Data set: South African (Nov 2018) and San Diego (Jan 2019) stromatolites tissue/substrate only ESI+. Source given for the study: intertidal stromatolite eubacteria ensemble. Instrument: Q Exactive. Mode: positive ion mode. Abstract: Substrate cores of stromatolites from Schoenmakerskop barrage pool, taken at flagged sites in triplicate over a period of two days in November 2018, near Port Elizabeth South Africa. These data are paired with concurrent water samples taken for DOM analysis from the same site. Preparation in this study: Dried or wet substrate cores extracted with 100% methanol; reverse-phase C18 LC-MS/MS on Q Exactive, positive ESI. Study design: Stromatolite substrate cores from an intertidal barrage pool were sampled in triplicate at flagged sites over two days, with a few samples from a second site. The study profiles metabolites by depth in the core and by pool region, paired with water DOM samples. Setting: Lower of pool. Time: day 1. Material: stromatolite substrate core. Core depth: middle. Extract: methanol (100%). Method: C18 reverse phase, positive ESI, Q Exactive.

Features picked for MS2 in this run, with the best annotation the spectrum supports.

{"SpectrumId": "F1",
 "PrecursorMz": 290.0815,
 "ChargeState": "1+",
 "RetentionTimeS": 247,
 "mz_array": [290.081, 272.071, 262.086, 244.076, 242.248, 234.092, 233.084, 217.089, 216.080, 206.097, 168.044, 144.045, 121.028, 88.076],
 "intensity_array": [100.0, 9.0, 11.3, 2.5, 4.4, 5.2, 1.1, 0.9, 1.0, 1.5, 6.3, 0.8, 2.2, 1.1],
 "ann": ["C18H12NO3+ (precursor)", "C18H10NO2+ (loss of H2O)", "C17H12NO2+ (loss of CO)", "C17H10NO+ (loss of CH2O2)", "", "C16H12NO+ (loss of C2O2)", "", "", "C16H10N+ (loss of C2H2O3)", "C15H12N+ (loss of C3O3)", "C11H6NO+", "C9H6NO+", "C7H5O2+", ""]}
-> C18H12NO3+; most likely C18H11NO3 as [M+H]+. No structure assigned.

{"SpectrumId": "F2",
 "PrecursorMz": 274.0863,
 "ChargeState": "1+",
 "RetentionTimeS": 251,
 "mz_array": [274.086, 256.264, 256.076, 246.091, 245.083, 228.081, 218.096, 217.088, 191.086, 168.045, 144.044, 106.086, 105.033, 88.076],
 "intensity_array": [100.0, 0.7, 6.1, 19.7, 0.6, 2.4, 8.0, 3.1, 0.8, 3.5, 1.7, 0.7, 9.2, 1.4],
 "ann": ["C18H12NO2+ (precursor)", "", "C18H10NO+ (loss of H2O)", "C17H12NO+ (loss of CO)", "", "C17H10N+ (loss of CH2O2)", "C16H12N+ (loss of C2O2)", "C16H11N+•", "", "C11H6NO+", "C9H6NO+", "", "C7H5O+", ""]}
-> C18H12NO2+; most likely C18H11NO2 as [M+H]+. No structure assigned.
Ranked candidates for C18H11NO2 [M+H]+: 2-(1H-indol-3-yl)naphthalene-1,4-dione, O=C1C=C(c2c[nH]c3ccccc23)C(=O)c2ccccc21: 12%; 1-phenyl-9H-carbazole-3,4-dione, O=C1C=C(c2ccccc2)c2[nH]c3ccccc3c2C1=O: 6%; Quinoline Yellow SS, O=C1c2ccccc2C(=O)C1c1ccc2ccccc2n1: 5%; O=C1C=C(c2ccccc2)C(=O)c2c1[nH]c1ccccc21 (in silico): 5%; not listed: 72%

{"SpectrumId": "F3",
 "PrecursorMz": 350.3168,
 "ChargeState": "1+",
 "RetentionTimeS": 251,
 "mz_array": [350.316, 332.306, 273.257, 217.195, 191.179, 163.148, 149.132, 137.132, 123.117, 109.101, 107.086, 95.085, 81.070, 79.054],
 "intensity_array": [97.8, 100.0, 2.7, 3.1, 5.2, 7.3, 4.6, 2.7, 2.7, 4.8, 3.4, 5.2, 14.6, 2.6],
 "ann": ["C21H40N3O+ (precursor)", "C21H38N3+ (loss of H2O)", "", "", "C14H23+", "C12H19+", "C11H17+", "", "", "C8H13+", "", "C7H11+", "C6H9+", ""]}
-> C21H40N3O+; most likely C21H39N3O as [M+H]+. No structure assigned. Class: Prenol lipids.

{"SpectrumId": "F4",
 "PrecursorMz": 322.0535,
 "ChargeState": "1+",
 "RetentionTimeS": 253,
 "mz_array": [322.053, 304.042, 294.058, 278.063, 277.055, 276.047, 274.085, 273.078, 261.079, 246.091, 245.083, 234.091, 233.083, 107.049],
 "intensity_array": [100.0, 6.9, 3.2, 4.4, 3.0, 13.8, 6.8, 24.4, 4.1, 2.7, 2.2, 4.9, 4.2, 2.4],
 "ann": ["C18H12NO3S+ (precursor)", "C18H10NO2S+ (loss of H2O)", "C17H12NO2S+ (loss of CO)", "C17H12NOS+ (loss of CO2)", "C17H11NOS+•", "C17H10NOS+ (loss of CH2O2)", "C18H12NO2+ (loss of OS)", "C18H11NO2+•", "C17H11NO2+•", "C17H12NO+ (loss of CO2S)", "", "C16H12NO+ (loss of C2O2S)", "C16H11NO+•", ""]}
-> C18H12NO3S+; most likely C18H11NO3S as [M+H]+. No structure assigned.

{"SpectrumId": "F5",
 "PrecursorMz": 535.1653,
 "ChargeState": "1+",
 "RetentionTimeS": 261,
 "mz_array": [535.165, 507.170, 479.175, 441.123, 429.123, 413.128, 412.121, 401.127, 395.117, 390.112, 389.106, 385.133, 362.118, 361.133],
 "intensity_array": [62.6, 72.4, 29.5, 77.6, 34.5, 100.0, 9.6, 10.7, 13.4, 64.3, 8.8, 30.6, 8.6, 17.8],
 "ann": ["C35H23N2O4+ (precursor)", "C34H23N2O3+ (loss of CO)", "C33H23N2O2+ (loss of C2O2)", "C29H17N2O3+ (loss of C6H6O)", "C28H17N2O3+", "C28H17N2O2+", "", "C27H17N2O2+", "C28H15N2O+", "C26H16NO3+", "", "C27H17N2O+", "C25H16NO2+", "C25H17N2O+"]}
-> C35H23N2O4+; most likely C35H22N2O4 as [M+H]+. No structure assigned.
Ranked candidates for C35H22N2O4 [M+H]+: O=C1C(=Cc2ccc(O)cc2)c2[nH]c3ccccc3c2C1=C1C(=O)C(c2ccc(O)cc2)c2[nH]c3ccccc3c21 (in silico): 14%; not listed: 86%

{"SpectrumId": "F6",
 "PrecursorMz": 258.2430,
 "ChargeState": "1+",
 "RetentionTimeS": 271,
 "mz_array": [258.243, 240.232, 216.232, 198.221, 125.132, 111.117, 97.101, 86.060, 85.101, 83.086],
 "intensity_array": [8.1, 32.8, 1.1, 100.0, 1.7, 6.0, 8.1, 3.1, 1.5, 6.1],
 "ann": ["C15H32NO2+ (precursor)", "C15H30NO+ (loss of H2O)", "", "C13H28N+ (loss of C2H4O2)", "C9H17+", "C8H15+", "C7H13+", "C4H8NO+", "C6H13+", "C6H11+"]}
-> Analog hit: N-(10-hydroxy-10-methylundecyl)acetamide | CC(=O)NCCCCCCCCCC(C)(C)O | [M+H]+ | delta +14.0157 | +CH2. (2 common, 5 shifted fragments) Formula C15H31NO2, [M+H]+. Likely change: one more CH2 (methylated form or homolog). The formula is firmer than the structure.

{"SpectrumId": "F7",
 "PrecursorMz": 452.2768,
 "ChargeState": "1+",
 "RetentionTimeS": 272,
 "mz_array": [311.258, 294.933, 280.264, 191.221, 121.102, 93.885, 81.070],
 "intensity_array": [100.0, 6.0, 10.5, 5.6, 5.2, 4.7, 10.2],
 "ann": ["C19H35O3+", "", "C18H34NO+", "", "", "", "C6H9+"]}
-> LPE 16:1, C21H42NO7P, [M+H]+; lysophosphatidylethanolamine by its class-specific fragments.

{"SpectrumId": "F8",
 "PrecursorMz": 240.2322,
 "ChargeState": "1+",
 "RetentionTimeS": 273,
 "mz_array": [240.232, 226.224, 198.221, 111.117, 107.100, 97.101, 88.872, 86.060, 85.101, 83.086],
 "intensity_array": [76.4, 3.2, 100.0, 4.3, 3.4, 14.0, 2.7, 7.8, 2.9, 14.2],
 "ann": ["C15H30NO+ (precursor)", "", "C13H28N+ (loss of C2H2O)", "C8H15+", "", "C7H13+", "", "C4H8NO+", "", "C6H11+"]}
-> The ion is C15H30NO+. May be an in-source fragment of F6.

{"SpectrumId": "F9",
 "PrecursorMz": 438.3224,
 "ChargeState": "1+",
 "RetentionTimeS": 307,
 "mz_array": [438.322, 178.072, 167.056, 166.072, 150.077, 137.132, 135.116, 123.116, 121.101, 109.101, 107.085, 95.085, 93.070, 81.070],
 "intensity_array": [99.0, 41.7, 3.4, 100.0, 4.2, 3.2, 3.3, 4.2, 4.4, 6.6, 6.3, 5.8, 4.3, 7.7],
 "ann": ["C26H40N5O+ (precursor)", "C7H8N5O+", "", "C6H8N5O+", "C6H8N5+", "", "", "C9H15+", "C9H13+", "C8H13+", "C8H11+", "C7H11+", "C7H9+", "C6H9+"]}
-> C26H40N5O+; most likely C26H39N5O as [M+H]+. No structure assigned. Class: Prenol lipids.
Ranked candidates for C26H39N5O [M+H]+: C=C1CCC2C(C)(C)CCCC2(C)C1CCC(C)=CCn1c(=O)n(C)c2ncnc(N)c21: 14%; CC(=CCn1c(=O)n(C)c2ncnc(N)c21)CCC1(C)C(C)CCC2(C)C(C)=CCCC21: 9%; C=C1CCC2C(C)(C)CCCC2(C)C1CCC(C)=CCn1c[n+](C)c2ncnc(N[O-])c21: 4%; not listed: 73%

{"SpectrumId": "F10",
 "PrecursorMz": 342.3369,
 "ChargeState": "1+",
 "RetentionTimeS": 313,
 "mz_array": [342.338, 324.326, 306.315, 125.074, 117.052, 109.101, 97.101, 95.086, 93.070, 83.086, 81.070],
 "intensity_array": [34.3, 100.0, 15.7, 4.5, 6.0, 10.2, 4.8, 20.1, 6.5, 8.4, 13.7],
 "ann": ["C21H44NO2+ (precursor)", "C21H42NO+ (loss of H2O)", "C21H40N+ (loss of 2 H2O)", "", "", "C8H13+", "C7H13+", "C7H11+", "C7H9+", "C6H11+", "C6H9+"]}
-> C21H44NO2+; most likely C21H43NO2 as [M+H]+. No structure assigned.

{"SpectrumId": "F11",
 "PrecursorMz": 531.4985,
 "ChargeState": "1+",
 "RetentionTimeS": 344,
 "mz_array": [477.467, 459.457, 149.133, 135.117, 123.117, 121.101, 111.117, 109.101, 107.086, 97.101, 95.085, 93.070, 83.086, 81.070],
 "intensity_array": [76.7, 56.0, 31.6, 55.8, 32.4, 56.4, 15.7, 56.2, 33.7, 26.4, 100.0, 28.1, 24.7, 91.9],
 "ann": ["C32H61O2+ (loss of 3 H2O)", "C32H59O+ (loss of H8O4)", "C11H17+", "C10H15+", "C9H15+", "C9H13+", "C8H15+", "C8H13+", "C8H11+", "C7H13+", "C7H11+", "C7H9+", "C6H11+", "C6H9+"]}
-> C32H67O5+; most likely C32H66O5 as [M+H]+. No structure assigned.

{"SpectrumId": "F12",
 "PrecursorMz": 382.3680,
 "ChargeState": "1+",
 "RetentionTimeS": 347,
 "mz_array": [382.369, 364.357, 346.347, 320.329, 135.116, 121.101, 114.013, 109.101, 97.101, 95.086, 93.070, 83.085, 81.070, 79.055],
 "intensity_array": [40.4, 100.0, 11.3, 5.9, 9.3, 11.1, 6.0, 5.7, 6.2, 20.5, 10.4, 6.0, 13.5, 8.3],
 "ann": ["C24H48NO2+ (precursor)", "C24H46NO+ (loss of H2O)", "C24H44N+ (loss of 2 H2O)", "", "C10H15+", "C9H13+", "", "C8H13+", "C7H13+", "C7H11+", "C7H9+", "C6H11+", "C6H9+", "C6H7+"]}
-> C24H48NO2+; most likely C24H47NO2 as [M+H]+. No structure assigned. Class: Fatty Acyls.
